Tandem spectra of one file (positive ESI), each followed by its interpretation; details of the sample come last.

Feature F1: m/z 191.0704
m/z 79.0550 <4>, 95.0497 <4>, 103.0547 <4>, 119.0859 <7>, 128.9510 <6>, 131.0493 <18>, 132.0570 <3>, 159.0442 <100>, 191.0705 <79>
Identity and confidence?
Composition C11H11O3+; not identified further. Estimated probability 1.00. Retention time: 59 s.
Peaks: 79.0550 C6H7+ | 95.0497 C6H7O+ loss of C5H4O2 | 103.0547 C8H7+ loss of C3H4O3 | 119.0859 C9H11+ loss of C2O3 | 131.0493 C9H7O+ loss of C2H4O2 | 159.0442 C10H7O2+ loss of CH4O | 191.0705 C11H11O3+ precursor

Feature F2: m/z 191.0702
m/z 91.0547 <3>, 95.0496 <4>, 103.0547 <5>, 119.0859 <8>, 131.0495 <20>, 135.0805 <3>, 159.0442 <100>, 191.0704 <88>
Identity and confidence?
Composition C11H11O3+; not identified further. Estimated probability 1.00. Retention time: 33 s.
Peaks: 95.0496 C6H7O+ loss of C5H4O2 | 103.0547 C8H7+ loss of C3H4O3 | 119.0859 C9H11+ loss of C2O3 | 131.0495 C9H7O+ loss of C2H4O2 | 159.0442 C10H7O2+ loss of CH4O | 191.0704 C11H11O3+ precursor

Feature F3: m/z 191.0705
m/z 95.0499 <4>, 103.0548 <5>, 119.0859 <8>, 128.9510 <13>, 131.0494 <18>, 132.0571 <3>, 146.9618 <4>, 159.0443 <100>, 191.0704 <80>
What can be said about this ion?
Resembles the [M+H-H2O]+ spectrum of Zingerone (COc1cc(CCC(C)=O)ccc1O, m/z 177.0910); the precursor differs by +O -H2. (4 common, 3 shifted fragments) Ion formula C11H11O3+. The link is tentative. Retention time: 43 s.
Peaks: 103.0548 C8H7+ loss of C3H4O3 | 131.0494 C9H7O+ loss of C2H4O2 | 159.0443 C10H7O2+ loss of CH4O | 191.0704 C11H11O3+ precursor

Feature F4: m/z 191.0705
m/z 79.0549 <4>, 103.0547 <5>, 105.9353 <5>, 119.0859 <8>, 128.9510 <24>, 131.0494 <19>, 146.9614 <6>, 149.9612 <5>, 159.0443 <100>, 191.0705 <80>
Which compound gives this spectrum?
Composition C11H11O3+; not identified further. Estimated probability 0.97. Retention time: 53 s.
Peaks: 103.0547 C8H7+ loss of C3H4O3 | 119.0859 C9H11+ loss of C2O3 | 131.0494 C9H7O+ loss of C2H4O2 | 159.0443 C10H7O2+ loss of CH4O | 191.0705 C11H11O3+ precursor

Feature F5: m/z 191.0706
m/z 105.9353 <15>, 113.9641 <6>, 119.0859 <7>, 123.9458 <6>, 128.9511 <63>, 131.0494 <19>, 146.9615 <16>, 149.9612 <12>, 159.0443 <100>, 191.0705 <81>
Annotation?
Composition C11H11O3+; not identified further. Estimated probability 0.97. Retention time: 48 s.
Peaks: 119.0859 C9H11+ loss of C2O3 | 131.0494 C9H7O+ loss of C2H4O2 | 159.0443 C10H7O2+ loss of CH4O | 191.0705 C11H11O3+ precursor

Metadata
Sample origin: Stachytarpheta cayennensis
Mass spectrometer: Q Exactive
Latitude and longitude as deposited: 21.64 N, 158.07 W
Material: plant
Extract: methanol-water (4:1)
Method: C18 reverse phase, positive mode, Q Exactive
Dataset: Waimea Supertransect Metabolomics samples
